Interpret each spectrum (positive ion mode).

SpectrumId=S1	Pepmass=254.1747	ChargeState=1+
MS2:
* 83.0856|0.021
* 95.0855|0.026
* 97.1011|0.023
* 107.0853|0.018
* 109.1012|0.059 (C8H13+ (C6H11NO3 lost))
* 110.0600|0.266 (C6H8NO+ (C8H16O2 lost))
* 111.0804|0.020
* 121.1010|0.018
* 122.0599|0.388 (C7H8NO+ (C7H16O2 lost))
* 125.0235|0.026
* 125.0962|0.020
* 133.1010|0.021
* 142.0499|0.097 (C6H8NO3+ (C8H16 lost))
* 149.1326|0.127 (C11H17+ (C3H7NO3 lost))
* 153.0908|0.032
* 163.0753|0.022
* 167.1431|0.049 (C11H19O+ (C3H5NO2 lost))
* 180.1017|0.371 (C10H14NO2+ (C4H10O lost))
* 195.1381|0.019
* 198.1122|0.122 (C10H16NO3+ (C4H8 lost))
* 208.1420|0.034
* 209.1535|1.000 (C13H21O2+ (CH3NO lost))
* 236.1722|0.073
* 237.1482|0.024
* 254.1749|0.911 (precursor)
$$$$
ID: The ion is C14H24NO3+. RT 577 s.

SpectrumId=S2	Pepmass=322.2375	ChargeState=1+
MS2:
* 81.0701|0.278 (C6H9+)
* 91.0541|0.217 (C7H7+)
* 93.0698|0.470 (C7H9+)
* 95.0855|0.375 (C7H11+)
* 105.0699|0.468 (C8H9+)
* 107.0854|0.457 (C8H11+)
* 109.1012|0.238 (C8H13+)
* 119.0855|0.478 (C9H11+)
* 121.1010|0.274 (C9H13+)
* 131.0854|1.000 (C10H11+ (C9H21NO3 lost))
* 133.1011|0.627 (C10H13+ (C9H19NO3 lost))
* 135.1167|0.153 (C10H15+ (C9H17NO3 lost))
* 143.0855|0.670 (C11H11+ (C8H21NO3 lost))
* 145.1010|0.826 (C11H13+ (C8H19NO3 lost))
* 147.1169|0.177 (C11H15+ (C8H17NO3 lost))
* 155.0855|0.228 (C12H11+ (C7H21NO3 lost))
* 157.1010|0.478 (C12H13+ (C7H19NO3 lost))
* 159.1168|0.454 (C12H15+ (C7H17NO3 lost))
* 161.0959|0.230 (C11H13O+ (C8H19NO2 lost))
* 171.1170|0.286 (C13H15+ (C6H17NO3 lost))
* 173.1321|0.164 (C13H17+ (C6H15NO3 lost))
* 175.1120|0.170 (C12H15O+ (C7H17NO2 lost))
* 183.1158|0.176
* 185.1325|0.309
* 195.1170|0.262
* 201.1645|0.174 (C15H21+ (C4H11NO3 lost))
* 211.1483|0.266 (C16H19+ (C3H13NO3 lost))
* 229.1584|0.266 (C16H21O+ (C3H11NO2 lost))
* 246.1843|0.316 (C16H24NO+ (C3H8O2 lost))
* 247.1693|0.254 (C16H23O2+ (C3H9NO lost))
* 251.1792|0.236 (C19H23+ (H9NO3 lost))
* 269.1895|0.650 (C19H25O+ (2 H2O + NH3 lost))
* 286.2156|0.323 (C19H28NO+ (2 H2O lost))
* 287.2000|0.908 (C19H27O2+ (H2O + NH3 lost))
* 304.2267|0.173 (C19H30NO2+ (H2O lost))
* 305.2083|0.151
$$$$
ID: The ion is C19H32NO3+. RT 578 s.

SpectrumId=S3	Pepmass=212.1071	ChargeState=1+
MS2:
* 81.0700|0.012
* 83.0855|0.013
* 85.1013|0.014
* 86.1045|0.011
* 88.9526|0.023
* 91.0542|0.618 (C7H7+ (C7H7NO lost))
* 92.0494|0.116 (C6H6N+ (C8H8O lost))
* 93.0699|0.019
* 95.0855|0.053
* 97.1012|0.020
* 105.0334|0.116 (C7H5O+ (C7H9N lost))
* 107.0856|0.015
* 109.1011|0.101
* 111.0809|0.026
* 113.0958|0.020
* 114.0995|0.020
* 118.0651|0.096 (C8H8N+ (C6H6O lost))
* 125.0960|0.021
* 135.1168|0.014
* 139.0752|0.051
* 147.9446|0.016
* 149.1324|0.072
* 151.1479|0.053
* 153.0911|0.013
* 166.1224|0.037
* 167.1430|0.056
* 170.0964|0.948 (C12H12N+ (C2H2O lost))
* 170.1620|0.025
* 176.1514|0.018
* 195.1378|0.147
* 212.1070|1.000 (precursor)
$$$$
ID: Ion C14H14NO+, likely [M+H]+ of C14H13NO; structure open. RT 578 s.
Candidates for C14H13NO [M+H]+, with the chance of each: 0.47 CC(=O)Nc1ccc(-c2ccccc2)cc1; 0.14 4-phenyl-3-pyrrol-1-ylbut-3-en-2-one, CC(=O)C(=Cc1ccccc1)n1cccc1; 0.05 CC(=O)N=C1C=CC(c2ccccc2)=CC1; 0.34 none of these

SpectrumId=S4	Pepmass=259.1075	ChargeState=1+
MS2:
* 199.0497|0.008 (C11H7N2O2+ (C3H8O lost))
* 203.0449|0.025 (C10H7N2O3+ (C4H8 lost))
* 215.0450|0.046 (C11H7N2O3+ (C3H8 lost))
* 216.0530|0.132 (C11H8N2O3+•)
* 227.0816|0.008 (C13H11N2O2+ (CH4O lost))
* 229.0607|0.045 (C12H9N2O3+ (C2H6 lost))
* 243.0762|0.134 (C13H11N2O3+ (CH4 lost))
* 244.0840|0.028 (C13H12N2O3+•)
* 259.1074|1.000 (precursor)
$$$$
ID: Ion formula probably C14H15N2O3+. RT 581 s.

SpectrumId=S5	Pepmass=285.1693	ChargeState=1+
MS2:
* 83.0856|0.060 (C6H11+)
* 85.0284|0.056 (C4H5O2+)
* 85.0648|0.240 (C5H9O+)
* 87.0441|0.064 (C4H7O2+ (C11H18O3 lost))
* 87.0804|0.080 (C5H11O+ (C10H14O4 lost))
* 95.0855|0.224 (C7H11+ (C8H14O5 lost))
* 97.0648|0.125 (C6H9O+ (C9H16O4 lost))
* 99.0440|0.329 (C5H7O2+ (C10H18O3 lost))
* 99.0804|0.064 (C6H11O+ (C9H14O4 lost))
* 109.1012|0.315 (C8H13+ (C7H12O5 lost))
* 111.0804|0.065 (C7H11O+ (C8H14O4 lost))
* 113.0597|0.110 (C6H9O2+ (C9H16O3 lost))
* 113.0960|0.088 (C7H13O+ (C8H12O4 lost))
* 121.1011|0.058 (C9H13+ (C6H12O5 lost))
* 123.0805|0.154 (C8H11O+ (C7H14O4 lost))
* 125.0597|0.062 (C7H9O2+ (C8H16O3 lost))
* 125.0961|0.186 (C8H13O+ (C7H12O4 lost))
* 127.1117|0.325 (C8H15O+ (C7H10O4 lost))
* 131.0703|0.069 (C6H11O3+ (C9H14O2 lost))
* 137.0960|0.193 (C9H13O+ (C6H12O4 lost))
* 141.0909|0.579 (C8H13O2+ (C7H12O3 lost))
* 143.0338|0.073 (C6H7O4+ (C9H18O lost))
* 151.0754|0.164 (C9H11O2+ (C6H14O3 lost))
* 155.1066|1.000 (C9H15O2+ (C6H10O3 lost))
* 156.0114|0.105
* 165.0910|0.110 (C10H13O2+ (C5H12O3 lost))
* 167.1067|0.051 (C10H15O2+ (C5H10O3 lost))
* 169.0859|0.084 (C9H13O3+ (C6H12O2 lost))
* 179.1431|0.058 (C12H19O+ (C3H6O4 lost))
* 183.1016|0.078 (C10H15O3+ (C5H10O2 lost))
* 193.0859|0.354
* 197.1535|0.088 (C12H21O2+ (C3H4O3 lost))
* 211.0965|0.324 (C11H15O4+ (C4H10O lost))
* 229.1070|0.075 (C11H17O5+ (C4H8 lost))
* 239.1639|0.113 (C14H23O3+ (CH2O2 lost))
* 257.1745|0.056 (C14H25O4+ (CO lost))
$$$$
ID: The ion is C15H25O5+. RT 582 s.

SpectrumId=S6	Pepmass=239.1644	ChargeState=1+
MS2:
* 79.0543|0.203 (C6H7+ (C8H16O3 lost))
* 81.0700|0.480 (C6H9+ (C8H14O3 lost))
* 83.0857|0.532 (C6H11+ (C8H12O3 lost))
* 85.0649|0.647 (C5H9O+ (C9H14O2 lost))
* 89.0597|0.375
* 93.0699|0.494 (C7H9+ (C7H14O3 lost))
* 95.0855|1.000 (C7H11+ (C7H12O3 lost))
* 99.0802|0.191 (C6H11O+ (C8H12O2 lost))
* 105.0336|0.251 (C7H5O+ (C7H18O2 lost))
* 107.0854|0.356 (C8H11+ (C6H12O3 lost))
* 109.0648|0.210 (C7H9O+ (C7H14O2 lost))
* 109.1012|0.634 (C8H13+ (C6H10O3 lost))
* 111.0803|0.267 (C7H11O+ (C7H12O2 lost))
* 119.0854|0.395 (C9H11+ (C5H12O3 lost))
* 121.1011|0.462 (C9H13+ (C5H10O3 lost))
* 123.0803|0.554 (C8H11O+ (C6H12O2 lost))
* 123.1169|0.243 (C9H15+ (C5H8O3 lost))
* 125.0961|0.578 (C8H13O+ (C6H10O2 lost))
* 127.1120|0.265 (C8H15O+ (C6H8O2 lost))
* 133.1012|0.325 (C10H13+ (C4H10O3 lost))
* 135.1166|0.216 (C10H15+ (C4H8O3 lost))
* 137.0960|0.466 (C9H13O+ (C5H10O2 lost))
* 137.1323|0.183 (C10H17+ (C4H6O3 lost))
* 147.1170|0.269 (C11H15+ (C3H8O3 lost))
* 153.0909|0.548 (C9H13O2+ (C5H10O lost))
* 155.1067|0.666 (C9H15O2+ (C5H8O lost))
* 161.1327|0.208 (C12H17+ (C2H6O3 lost))
* 163.0753|0.208
* 175.1486|0.409 (C13H19+ (CH2O2 + H2O lost))
* 179.1431|0.994 (C12H19O+ (C2H4O2 lost))
* 193.1587|0.406 (C13H21O+ (CH2O2 lost))
* 197.1531|0.296 (C12H21O2+ (C2H2O lost))
* 203.1429|0.208 (C14H19O+ (2 H2O lost))
* 203.1791|0.233
* 221.1543|0.694 (C14H21O2+ (H2O lost))
* 239.1639|0.988 (precursor)
$$$$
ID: The ion is C14H23O3+. RT 583 s.

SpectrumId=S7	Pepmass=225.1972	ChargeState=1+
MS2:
* 79.0545|0.044 (C6H7+ (C7H18N2O lost))
* 81.0700|0.106 (C6H9+ (C7H16N2O lost))
* 82.0652|0.033
* 83.0855|0.033
* 93.0699|0.074 (C7H9+ (C6H16N2O lost))
* 95.0854|0.109 (C7H11+ (C6H14N2O lost))
* 96.0809|0.055 (C6H10N+ (C7H15NO lost))
* 97.1012|0.033
* 105.0698|0.041 (C8H9+ (C5H16N2O lost))
* 107.0855|0.103 (C8H11+ (C5H14N2O lost))
* 109.0648|0.034
* 109.1010|0.065 (C8H13+ (C5H12N2O lost))
* 110.0964|0.082 (C7H12N+ (C6H13NO lost))
* 119.0855|0.066 (C9H11+ (C4H14N2O lost))
* 121.1009|0.098 (C9H13+ (C4H12N2O lost))
* 123.0805|0.029
* 124.1119|0.135 (C8H14N+ (C5H11NO lost))
* 133.1011|0.039
* 135.1169|0.035
* 137.0963|0.032
* 137.1324|0.029
* 138.1277|0.096 (C9H16N+ (C4H9NO lost))
* 147.1169|0.034
* 151.0751|0.050
* 161.1324|0.070 (C12H17+ (CH8N2O lost))
* 163.1481|0.104 (C12H19+ (CH6N2O lost))
* 165.0541|0.030
* 179.0693|0.030
* 179.1429|0.156 (C12H19O+ (CH6N2 lost))
* 180.1746|1.000 (C12H22N+ (CH3NO lost))
* 189.1636|0.034
* 190.1586|0.048 (C13H20N+ (H2O + NH3 lost))
* 207.1378|0.175
* 208.1694|0.091 (C13H22NO+ (NH3 lost))
* 210.0670|0.028
* 225.1978|0.073 (precursor)
$$$$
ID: The ion is C13H25N2O+. RT 583 s.

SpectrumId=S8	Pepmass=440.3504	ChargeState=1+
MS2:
* 81.0701|0.045 (C6H9+)
* 87.0440|0.110 (C4H7O2+)
* 89.0598|0.029
* 95.0856|0.028
* 97.1015|0.040 (C7H13+)
* 109.1014|0.035
* 111.1171|0.033
* 115.0866|1.000 (C5H11N2O+)
* 116.0706|0.416 (C5H10NO2+)
* 125.1506|0.035
* 133.0968|0.356 (C5H13N2O2+)
* 148.1115|0.031
* 151.0747|0.029
* 172.1070|0.051
* 233.2253|0.038
* 307.2731|0.027
* 308.2558|0.063 (C14H34N3O4+ (C10H12 lost))
* 337.0590|0.034
* 347.1402|0.035
* 422.3412|0.052
* 440.3497|0.565 (precursor)
$$$$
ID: Ion C24H46N3O4+, likely [M+H]+ of C24H45N3O4; structure open. Likely class: Carboxylic acids and derivatives. RT 584 s.
Candidates for C24H45N3O4 [M+H]+, with the chance of each: 0.14 CCCCCCC=CCCCCCCCCC(=O)NCC(=O)NC(CCCN)C(=O)O (in silico); 0.86 none of these

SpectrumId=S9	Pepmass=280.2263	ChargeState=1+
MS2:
* 81.0698|0.034
* 93.0700|0.069 (C7H9+ (C10H21NO2 lost))
* 95.0854|0.098 (C7H11+ (C10H19NO2 lost))
* 105.0699|0.057 (C8H9+ (C9H21NO2 lost))
* 107.0856|0.088 (C8H11+ (C9H19NO2 lost))
* 109.1013|0.035
* 111.0805|0.073 (C7H11O+ (C10H19NO lost))
* 119.0855|0.080 (C9H11+ (C8H19NO2 lost))
* 121.1011|0.029
* 123.0803|0.118 (C8H11O+ (C9H19NO lost))
* 131.0853|0.021
* 133.1012|0.062 (C10H13+ (C7H17NO2 lost))
* 137.0962|0.095 (C9H13O+ (C8H17NO lost))
* 143.0855|0.023
* 147.1170|0.035
* 157.1009|0.107
* 159.1170|0.182
* 165.0909|0.037
* 165.1272|0.114 (C11H17O+ (C6H13NO lost))
* 173.1324|0.025
* 175.1123|0.109
* 175.1481|0.188 (C13H19+ (C4H11NO2 lost))
* 177.1267|0.035
* 179.1073|0.024
* 193.1581|0.038
* 199.1480|1.000 (C15H19+ (C2H11NO2 lost))
* 217.1588|0.618 (C15H21O+ (C2H9NO lost))
* 224.1284|0.035
* 233.1534|0.101
* 235.1692|0.803 (C15H23O2+ (C2H7N lost))
* 235.1932|0.026
* 245.1146|0.018
* 257.1071|0.019
* 262.1818|0.021
* 275.1157|0.021
* 280.2263|0.061 (precursor)
$$$$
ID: The ion is C17H30NO2+. RT 584 s.

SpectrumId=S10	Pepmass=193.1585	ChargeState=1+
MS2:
* 79.0543|0.097 (C6H7+ (C7H14O lost))
* 79.9572|0.020
* 81.0700|0.273 (C6H9+ (C7H12O lost))
* 83.0854|0.036 (C6H11+ (C7H10O lost))
* 85.0648|0.035 (C5H9O+ (C8H12 lost))
* 91.0541|0.129 (C7H7+ (C6H14O lost))
* 93.0698|0.292 (C7H9+ (C6H12O lost))
* 95.0492|0.035 (C6H7O+ (C7H14 lost))
* 95.0855|0.420 (C7H11+ (C6H10O lost))
* 97.0650|0.056 (C6H9O+ (C7H12 lost))
* 99.0800|0.025 (C6H11O+ (C7H10 lost))
* 105.0698|0.242 (C8H9+ (C5H12O lost))
* 107.0855|0.249 (C8H11+ (C5H10O lost))
* 109.0646|0.032 (C7H9O+ (C6H12 lost))
* 109.1013|0.261 (C8H13+ (C5H8O lost))
* 111.0800|0.081 (C7H11O+ (C6H10 lost))
* 119.0488|0.024
* 119.0856|0.338 (C9H11+ (C4H10O lost))
* 120.0526|0.116
* 121.1013|0.144 (C9H13+ (C4H8O lost))
* 123.0800|0.096 (C8H11O+ (C5H10 lost))
* 123.1166|0.036 (C9H15+ (C4H6O lost))
* 132.1018|0.036
* 133.0646|0.067
* 133.1010|0.450 (C10H13+ (C3H8O lost))
* 135.0801|0.020
* 135.1168|0.382 (C10H15+ (C3H6O lost))
* 137.0959|0.094 (C9H13O+ (C4H8 lost))
* 147.0802|0.032
* 147.1167|0.189 (C11H15+ (C2H6O lost))
* 149.1327|0.168 (C11H17+ (C2H4O lost))
* 151.1114|0.084 (C10H15O+ (C3H6 lost))
* 165.0907|0.019
* 175.1117|0.029
* 175.1481|0.968 (C13H19+ (H2O lost))
* 193.1583|1.000 (precursor)
$$$$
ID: Level 3: related to the [M+H-2H2O]+ ion of 12-Hydroxy lauric acid, O=C(O)CCCCCCCCCCCO, with +C (+12.0000 Da). (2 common, 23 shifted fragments) Ion formula C13H21O+. The scaffold is a hypothesis. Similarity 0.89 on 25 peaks. Co-elutes with S6, which gives this ion as a fragment: possibly formed in the source. RT 585 s.

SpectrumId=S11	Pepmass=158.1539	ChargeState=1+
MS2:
* 81.0700|0.011
* 86.0601|0.007
* 88.0757|0.288 (C4H10NO+ (C5H10 lost))
* 97.1012|0.006
* 100.0757|0.012 (C5H10NO+ (C4H10 lost))
* 102.0913|0.135 (C5H12NO+ (C4H8 lost))
* 116.1069|0.025 (C6H14NO+ (C3H6 lost))
* 125.0024|0.005
* 158.1539|1.000 (precursor)
$$$$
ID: Ion C9H20NO+, likely [M+H]+ of C9H19NO; structure open. RT 586 s.
Candidates for C9H19NO [M+H]+, with the chance of each: 0.30 Nonanamide, CCCCCCCCC(N)=O; 0.70 none of these

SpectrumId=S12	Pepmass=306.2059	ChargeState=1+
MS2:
* 81.0335|0.039
* 91.0541|0.037
* 93.0699|0.053 (C7H9+)
* 95.0854|0.028
* 105.0697|0.039
* 107.0854|0.060 (C8H11+ (C10H17NO3 lost))
* 109.0646|0.026
* 109.1012|0.103 (C8H13+ (C10H15NO3 lost))
* 111.0801|0.043 (C7H11O+ (C11H17NO2 lost))
* 119.0855|0.143 (C9H11+ (C9H17NO3 lost))
* 121.1012|0.050 (C9H13+ (C9H15NO3 lost))
* 133.1008|0.037
* 135.0802|0.031
* 135.1166|0.127 (C10H15+ (C8H13NO3 lost))
* 137.0959|0.142 (C9H13O+ (C9H15NO2 lost))
* 139.0751|0.029
* 145.1010|0.146 (C11H13+ (C7H15NO3 lost))
* 147.1169|0.177 (C11H15+ (C7H13NO3 lost))
* 153.0908|0.027
* 159.1164|0.029
* 161.0961|0.036
* 163.1117|0.116 (C11H15O+ (C7H13NO2 lost))
* 165.0910|0.204 (C10H13O2+ (C8H15NO lost))
* 179.1064|0.029
* 181.0858|0.035
* 187.1115|0.054 (C13H15O+ (C5H13NO2 lost))
* 191.1066|1.000 (C12H15O2+ (C6H13NO lost))
* 205.1221|0.054 (C13H17O2+ (C5H11NO lost))
* 215.1074|0.049
* 215.1794|0.029
* 233.1170|0.200 (C14H17O3+ (C4H11N lost))
* 243.1738|0.056 (C17H23O+ (CH5NO2 lost))
* 265.1419|0.031
* 271.1691|0.108 (C18H23O2+ (H2O + NH3 lost))
* 289.1789|0.186 (C18H25O3+ (NH3 lost))
* 306.2056|0.120 (precursor)
$$$$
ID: The ion is C18H28NO3+. RT 588 s.

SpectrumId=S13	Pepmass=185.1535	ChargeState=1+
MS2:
* 79.0543|0.084
* 81.0700|0.291 (C6H9+ (C5H12O2 lost))
* 83.0492|0.051
* 83.0856|0.750 (C6H11+ (C5H10O2 lost))
* 84.9598|0.048
* 85.0648|0.056
* 85.1012|0.030
* 87.0803|0.014
* 91.0541|0.018
* 93.0698|0.424 (C7H9+ (C4H12O2 lost))
* 95.0854|0.190 (C7H11+ (C4H10O2 lost))
* 97.0647|0.279 (C6H9O+ (C5H12O lost))
* 97.1011|0.158
* 99.0804|0.027
* 101.0596|0.034
* 101.0959|0.012
* 107.0854|0.420 (C8H11+ (C3H10O2 lost))
* 109.1011|0.189 (C8H13+ (C3H8O2 lost))
* 111.0803|0.206 (C7H11O+ (C4H10O lost))
* 113.0960|0.016
* 114.9562|0.020
* 115.0753|0.040
* 115.9640|0.015
* 116.9719|0.031
* 117.9796|0.037
* 121.1011|0.271 (C9H13+ (C2H8O2 lost))
* 123.1167|0.070 (C9H15+ (C2H6O2 lost))
* 125.0960|0.093 (C8H13O+ (C3H8O lost))
* 125.1323|0.053
* 129.0909|0.024
* 132.9666|0.012
* 143.1425|0.010
* 149.1324|1.000 (C11H17+ (2 H2O lost))
* 162.0076|0.011
* 167.1430|0.307 (C11H19O+ (H2O lost))
* 185.1534|0.015 (precursor)
$$$$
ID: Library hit: delta-Undecalactone; C11H20O2; [M+H]+; CCCCCCC1CCCC(=O)O1. The spectrum does not separate it from gamma-Undecalactone (CCCCCCCC1CCC(=O)O1). Class: Organoheterocyclic compounds / Lactones. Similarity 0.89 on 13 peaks. RT 592 s.

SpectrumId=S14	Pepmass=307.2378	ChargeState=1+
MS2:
* 79.0544|0.108 (C6H7+)
* 81.0700|0.134 (C6H9+)
* 83.0856|0.043 (C6H11+)
* 91.0540|0.059 (C7H7+)
* 93.0699|0.158 (C7H9+)
* 95.0854|0.126 (C7H11+)
* 96.0804|0.038
* 105.0699|0.050 (C8H9+)
* 107.0855|0.114 (C8H11+)
* 109.1011|0.041 (C8H13+ (C10H18N2O2 lost))
* 110.0964|0.081 (C7H12N+ (C11H19NO2 lost))
* 117.0698|0.057 (C9H9+ (C9H22N2O2 lost))
* 119.0854|0.041 (C9H11+ (C9H20N2O2 lost))
* 121.1011|0.267 (C9H13+ (C9H18N2O2 lost))
* 131.0855|0.102 (C10H11+ (C8H20N2O2 lost))
* 133.1010|0.036
* 135.1167|0.135 (C10H15+ (C8H16N2O2 lost))
* 145.1010|0.137 (C11H13+ (C7H18N2O2 lost))
* 148.1120|0.049 (C10H14N+ (C8H17NO2 lost))
* 156.1021|0.045 (C8H14NO2+ (C10H17N lost))
* 159.1165|0.080 (C12H15+ (C6H16N2O2 lost))
* 160.1118|0.051 (C11H14N+ (C7H17NO2 lost))
* 162.1277|0.089 (C11H16N+ (C7H15NO2 lost))
* 163.1121|0.043 (C11H15O+ (C7H16N2O lost))
* 174.1276|0.145 (C12H16N+ (C6H15NO2 lost))
* 176.1433|0.063 (C12H18N+ (C6H13NO2 lost))
* 178.1224|0.073 (C11H16NO+ (C7H15NO lost))
* 188.1432|0.126 (C13H18N+ (C5H13NO2 lost))
* 244.2058|0.460 (C17H26N+ (CH5NO2 lost))
* 254.1902|0.230 (C18H24N+ (2 H2O + NH3 lost))
* 262.2166|0.043 (C17H28NO+ (CH3NO lost))
* 272.2004|1.000 (C18H26NO+ (H2O + NH3 lost))
* 273.1854|0.052
* 289.2278|0.037
* 290.2109|0.297 (C18H28NO2+ (NH3 lost))
* 307.2384|0.107 (precursor)
$$$$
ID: The ion is C18H31N2O2+. RT 592 s.
Candidates for C18H27NO2 [M+NH4]+, with the chance of each: 0.15 N#CCCCCC=CCC=CCC=CCCCCC(=O)O (in silico); 0.85 none of these

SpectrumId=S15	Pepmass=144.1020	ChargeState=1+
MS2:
* 79.0180|0.755 (C5H3O+ (C2H11NO lost))
* 80.0161|0.083
* 81.0698|0.013
* 84.0445|0.057 (C4H6NO+ (C3H8O lost))
* 84.9597|0.540
* 85.0285|0.058 (C4H5O2+ (C3H9N lost))
* 85.0396|0.051
* 86.0965|0.034
* 88.0232|0.311
* 88.0757|0.146 (C4H10NO+ (C3H4O lost))
* 89.0213|0.060
* 91.0276|0.051
* 97.0283|0.014
* 98.0600|0.049 (C5H8NO+ (C2H6O lost))
* 98.0963|0.052 (C6H12N+ (CH2O2 lost))
* 100.0330|0.016
* 102.0549|1.000 (C4H8NO2+ (C3H6 lost))
* 102.0912|0.037
* 102.9703|0.133
* 116.1073|0.012
* 116.9720|0.058
* 117.9796|0.016
* 120.9648|0.031
* 120.9809|0.044
* 134.0126|0.011
* 144.1017|0.114 (precursor)
$$$$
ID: The ion is C7H14NO2+. RT 595 s.

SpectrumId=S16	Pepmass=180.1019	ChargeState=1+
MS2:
* 93.0572|0.012
* 107.0728|0.011
* 108.0808|0.016
* 120.0443|0.061 (C7H6NO+ (C3H8O lost))
* 137.0471|0.281 (C7H7NO2+•)
* 152.0706|0.858 (C8H10NO2+ (C2H4 lost))
* 165.0784|0.241 (C9H11NO2+•)
* 180.1018|1.000 (precursor)
$$$$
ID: Ion C10H14NO2+, likely [M+H]+ of C10H13NO2; structure open. Likely class: Benzene and substituted derivatives. RT 595 s.
Candidates for C10H13NO2 [M+H]+, with the chance of each: 0.46 ethyl 4-(methylamino)benzoate, CCOC(=O)c1ccc(NC)cc1; 0.54 none of these

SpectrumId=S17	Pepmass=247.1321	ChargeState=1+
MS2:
* 79.0544|0.027
* 81.0700|0.020
* 83.0857|0.021
* 85.1017|0.013
* 95.0852|0.010
* 97.0648|0.011
* 97.1009|0.033
* 99.0804|0.017
* 105.0697|0.010
* 111.1167|0.023
* 119.0852|0.018
* 124.0868|0.093
* 125.0960|0.019
* 126.0993|0.017
* 133.0648|0.110 (C9H9O+ (C6H10O2 lost))
* 145.1012|0.025
* 155.0854|0.020
* 159.0800|0.011
* 159.1168|0.010
* 168.0934|0.046
* 169.1011|0.529 (C13H13+ (C2H6O3 lost))
* 171.0804|0.122 (C12H11O+ (C3H8O2 lost))
* 183.1167|0.300 (C14H15+ (CH2O2 + H2O lost))
* 187.1116|0.101 (C13H15O+ (C2H4O2 lost))
* 189.0907|0.025
* 193.1010|0.054 (C15H13+ (3 H2O lost))
* 196.0879|0.039
* 211.1116|1.000 (C15H15O+ (2 H2O lost))
* 229.1224|0.274 (C15H17O2+ (H2O lost))
* 229.1588|0.017
* 229.1798|0.019
* 247.1325|0.755 (precursor)
$$$$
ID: The ion is C15H19O3+. RT 596 s.

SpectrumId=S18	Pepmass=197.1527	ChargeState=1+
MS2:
* 80.9480|0.022
* 81.0700|0.092 (C6H9+ (C6H12O2 lost))
* 83.0856|0.651 (C6H11+ (C6H10O2 lost))
* 85.0648|0.036
* 93.0701|0.018
* 95.0855|0.644 (C7H11+ (C5H10O2 lost))
* 105.0699|0.019
* 109.0652|0.013
* 109.1011|0.224 (C8H13+ (C4H8O2 lost))
* 111.0804|0.033
* 111.1169|0.024
* 112.0756|0.298
* 113.0959|0.072 (C7H13O+ (C5H8O lost))
* 119.0852|0.018
* 121.1011|0.015
* 123.0802|0.014
* 123.1170|0.027
* 131.0722|0.038
* 133.1013|0.015
* 137.1326|0.017
* 141.0549|0.016
* 141.0905|0.015
* 151.0390|0.018
* 151.1481|1.000 (C11H19+ (CH2O2 lost))
* 161.0487|0.036
* 161.1324|0.027
* 162.0728|0.017
* 169.1587|0.293 (C11H21O+ (CO lost))
* 179.1428|0.021
* 197.1533|0.174 (precursor)
$$$$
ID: The ion is C12H21O2+. RT 597 s.
